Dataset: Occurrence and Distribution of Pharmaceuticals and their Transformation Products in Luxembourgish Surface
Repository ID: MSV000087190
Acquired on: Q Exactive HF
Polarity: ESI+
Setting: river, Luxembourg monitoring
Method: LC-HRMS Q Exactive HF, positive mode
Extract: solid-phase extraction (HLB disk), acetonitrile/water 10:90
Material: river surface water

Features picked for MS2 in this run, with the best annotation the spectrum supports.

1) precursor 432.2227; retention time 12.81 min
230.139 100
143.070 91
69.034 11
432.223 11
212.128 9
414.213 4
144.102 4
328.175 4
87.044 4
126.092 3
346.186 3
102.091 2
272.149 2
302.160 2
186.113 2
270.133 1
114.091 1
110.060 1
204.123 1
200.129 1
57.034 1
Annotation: Ion formula C20H34NO9+; adduct and structure open.

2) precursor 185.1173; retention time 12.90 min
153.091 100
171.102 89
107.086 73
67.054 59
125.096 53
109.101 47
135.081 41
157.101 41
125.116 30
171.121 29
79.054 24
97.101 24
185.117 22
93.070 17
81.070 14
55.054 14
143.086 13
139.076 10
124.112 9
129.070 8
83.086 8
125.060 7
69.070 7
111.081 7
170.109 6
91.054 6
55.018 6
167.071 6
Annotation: Fragments: 171.102 C9H15O3+, 153.091 C9H13O2+, 107.086 C8H11+. C10H17O3+; most likely C10H16O3 as [M+H]+. No structure assigned.

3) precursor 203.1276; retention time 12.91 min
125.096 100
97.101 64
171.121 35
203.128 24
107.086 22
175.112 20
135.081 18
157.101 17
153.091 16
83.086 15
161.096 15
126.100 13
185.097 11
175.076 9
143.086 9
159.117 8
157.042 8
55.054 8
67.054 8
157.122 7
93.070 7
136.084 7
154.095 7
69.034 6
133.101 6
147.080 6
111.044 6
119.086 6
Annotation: Fragments: 135.081 C9H11O+, 125.096 C8H13O+, 107.086 C8H11+, 97.101 C7H13+. C10H19O4+; most likely C10H18O4 as [M+H]+. No structure assigned.
Structure candidates for C10H18O4 [M+H]+, most likely first: COC(=O)CCCCCCCC(=O)O: 0.18; Sebacic acid, O=C(O)CCCCCCCCC(=O)O: 0.09; something else: 0.73

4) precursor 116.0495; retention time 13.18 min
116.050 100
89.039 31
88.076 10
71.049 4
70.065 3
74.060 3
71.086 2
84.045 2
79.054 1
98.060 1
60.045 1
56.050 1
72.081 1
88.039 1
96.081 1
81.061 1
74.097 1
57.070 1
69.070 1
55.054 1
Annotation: Ion formula C8H6N+; adduct and structure open.

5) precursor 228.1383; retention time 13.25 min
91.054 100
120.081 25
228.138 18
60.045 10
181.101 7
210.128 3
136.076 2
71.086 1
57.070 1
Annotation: C15H18NO+; most likely C15H17NO as [M+H]+. No structure assigned. Likely class: Benzene and substituted derivatives.

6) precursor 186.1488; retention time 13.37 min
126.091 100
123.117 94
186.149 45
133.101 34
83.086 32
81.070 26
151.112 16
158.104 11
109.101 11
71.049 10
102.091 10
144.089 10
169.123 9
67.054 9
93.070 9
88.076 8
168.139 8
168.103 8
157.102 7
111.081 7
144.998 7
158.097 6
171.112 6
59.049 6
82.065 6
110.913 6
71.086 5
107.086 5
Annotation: Assigned ions: 133.101 C10H13+, 126.091 C7H12NO+, 123.117 C9H15+. Ion formula C10H20NO2+; adduct and structure open.

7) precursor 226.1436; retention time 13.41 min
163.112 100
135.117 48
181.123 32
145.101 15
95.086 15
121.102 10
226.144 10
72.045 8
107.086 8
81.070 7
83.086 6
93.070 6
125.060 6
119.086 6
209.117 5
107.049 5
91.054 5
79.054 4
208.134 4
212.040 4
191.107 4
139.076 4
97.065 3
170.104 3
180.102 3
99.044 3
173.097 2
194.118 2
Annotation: Assigned ions: 181.123 C11H17O2+, 163.112 C11H15O+, 145.101 C11H13+, 135.117 C10H15+. Ion formula C12H20NO3+; adduct and structure open.

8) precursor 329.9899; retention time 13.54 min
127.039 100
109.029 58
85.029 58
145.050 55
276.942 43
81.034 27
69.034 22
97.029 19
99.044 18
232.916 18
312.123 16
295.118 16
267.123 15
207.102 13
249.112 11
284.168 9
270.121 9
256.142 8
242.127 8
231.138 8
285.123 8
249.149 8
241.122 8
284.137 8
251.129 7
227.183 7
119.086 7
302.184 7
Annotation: Main product ions: 145.050 C6H9O4+, 127.039 C6H7O3+, 109.029 C6H5O2+, 85.029 C4H5O2+. Level 4: C8H10BrF2N3O4 | [M+H]+.

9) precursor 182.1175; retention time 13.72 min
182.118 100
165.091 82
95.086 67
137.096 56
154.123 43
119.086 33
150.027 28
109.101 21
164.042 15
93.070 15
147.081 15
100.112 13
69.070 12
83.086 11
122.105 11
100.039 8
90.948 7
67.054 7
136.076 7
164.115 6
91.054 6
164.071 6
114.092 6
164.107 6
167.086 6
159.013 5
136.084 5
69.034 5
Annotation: Peaks explained: 165.091 C10H13O2+, 95.086 C7H11+. Ion formula C10H16NO2+; adduct and structure open.

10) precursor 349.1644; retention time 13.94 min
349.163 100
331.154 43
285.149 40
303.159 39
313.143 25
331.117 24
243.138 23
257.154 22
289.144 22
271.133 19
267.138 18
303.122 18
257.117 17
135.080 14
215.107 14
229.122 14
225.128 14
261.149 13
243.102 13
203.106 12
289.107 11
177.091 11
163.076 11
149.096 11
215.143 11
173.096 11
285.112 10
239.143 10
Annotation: Main product ions: 331.154 C19H23O5+, 303.159 C18H23O4+, 285.149 C18H21O3+. C19H25O6+; most likely C19H24O6 as [M+H]+. No structure assigned.

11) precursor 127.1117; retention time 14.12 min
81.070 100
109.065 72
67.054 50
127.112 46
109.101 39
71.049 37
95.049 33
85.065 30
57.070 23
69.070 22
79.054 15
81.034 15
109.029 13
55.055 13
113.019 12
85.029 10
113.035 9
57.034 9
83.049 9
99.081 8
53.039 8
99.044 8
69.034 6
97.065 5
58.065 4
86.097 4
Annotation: C8H15O+; most likely C8H14O as [M+H]+. No structure assigned.

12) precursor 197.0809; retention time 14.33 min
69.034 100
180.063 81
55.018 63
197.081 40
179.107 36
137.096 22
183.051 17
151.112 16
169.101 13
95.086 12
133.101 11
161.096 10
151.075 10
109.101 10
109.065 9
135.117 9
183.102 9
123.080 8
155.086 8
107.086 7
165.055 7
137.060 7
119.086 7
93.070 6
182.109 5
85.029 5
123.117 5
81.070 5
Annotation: Ion formula C10H13O4+; adduct and structure open.
Structure candidates for C10H12O4 [M+H]+, most likely first: Cantharidin, CC12C(=O)OC(=O)C1(C)C1CCC2O1: 0.23; 2-[(E)-but-2-enoyl]oxyethenyl (E)-but-2-enoate, CC=CC(=O)OC=COC(=O)C=CC: 0.05; something else: 0.72

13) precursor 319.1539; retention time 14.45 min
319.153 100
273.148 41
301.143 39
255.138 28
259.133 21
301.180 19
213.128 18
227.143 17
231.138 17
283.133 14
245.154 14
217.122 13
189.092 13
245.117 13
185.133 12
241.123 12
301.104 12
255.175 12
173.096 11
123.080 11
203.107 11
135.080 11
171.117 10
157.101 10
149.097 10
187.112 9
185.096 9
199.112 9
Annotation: Ion formula C18H23O5+; adduct and structure open.

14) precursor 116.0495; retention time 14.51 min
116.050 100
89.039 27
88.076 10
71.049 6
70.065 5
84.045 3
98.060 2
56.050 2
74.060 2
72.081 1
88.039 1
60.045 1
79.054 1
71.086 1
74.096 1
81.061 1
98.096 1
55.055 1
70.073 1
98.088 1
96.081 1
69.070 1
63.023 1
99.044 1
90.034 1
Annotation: Ion formula C8H6N+; adduct and structure open.

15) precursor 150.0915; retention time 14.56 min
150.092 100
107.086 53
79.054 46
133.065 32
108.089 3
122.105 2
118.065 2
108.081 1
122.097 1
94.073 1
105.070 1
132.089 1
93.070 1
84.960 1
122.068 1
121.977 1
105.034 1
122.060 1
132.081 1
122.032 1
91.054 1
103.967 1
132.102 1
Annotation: Fragments: 133.065 C9H9O+, 118.065 C8H8N+, 107.086 C8H11+, 79.054 C6H7+. Ion formula C9H12NO+; adduct and structure open. Likely class: Benzene and substituted derivatives.

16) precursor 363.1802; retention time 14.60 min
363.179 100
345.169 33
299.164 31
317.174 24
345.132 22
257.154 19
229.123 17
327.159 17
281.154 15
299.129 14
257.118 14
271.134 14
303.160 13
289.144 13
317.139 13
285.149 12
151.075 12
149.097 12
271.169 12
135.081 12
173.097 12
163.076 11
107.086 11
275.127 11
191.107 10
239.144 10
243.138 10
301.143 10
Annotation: Assigned ions: 345.169 C20H25O5+, 327.159 C20H23O4+, 317.174 C19H25O4+, 299.164 C19H23O3+, 257.154 C17H21O2+, 229.123 C15H17O2+. C20H27O6+; most likely C20H26O6 as [M+H]+. No structure assigned.

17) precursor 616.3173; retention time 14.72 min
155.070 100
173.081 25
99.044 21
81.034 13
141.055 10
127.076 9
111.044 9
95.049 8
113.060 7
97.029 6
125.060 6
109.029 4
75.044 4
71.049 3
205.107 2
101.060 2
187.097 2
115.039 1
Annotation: C26H50NO15+; most likely C26H46O15 as [M+NH4]+. No structure assigned.

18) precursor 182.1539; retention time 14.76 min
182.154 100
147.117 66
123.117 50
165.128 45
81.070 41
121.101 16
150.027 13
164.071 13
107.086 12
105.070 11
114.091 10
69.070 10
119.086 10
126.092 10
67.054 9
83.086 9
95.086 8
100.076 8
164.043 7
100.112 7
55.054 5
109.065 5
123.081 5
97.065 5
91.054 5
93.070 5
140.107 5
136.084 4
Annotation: Ion formula C11H20NO+; adduct and structure open.

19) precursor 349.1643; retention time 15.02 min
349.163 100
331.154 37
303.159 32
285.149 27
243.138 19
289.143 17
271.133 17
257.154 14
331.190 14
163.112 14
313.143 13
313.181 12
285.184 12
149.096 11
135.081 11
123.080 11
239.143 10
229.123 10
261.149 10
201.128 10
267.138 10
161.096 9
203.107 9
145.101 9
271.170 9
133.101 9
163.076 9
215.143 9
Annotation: Peaks explained: 331.154 C19H23O5+, 303.159 C18H23O4+, 285.149 C18H21O3+. C19H25O6+; most likely C19H24O6 as [M+H]+. No structure assigned.

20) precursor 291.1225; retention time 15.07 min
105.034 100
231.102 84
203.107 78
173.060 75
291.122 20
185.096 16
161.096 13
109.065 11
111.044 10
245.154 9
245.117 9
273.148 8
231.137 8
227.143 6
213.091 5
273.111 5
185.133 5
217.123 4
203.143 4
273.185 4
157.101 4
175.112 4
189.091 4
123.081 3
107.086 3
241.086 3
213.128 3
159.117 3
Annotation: C16H19O5+; most likely C16H18O5 as [M+H]+. No structure assigned.
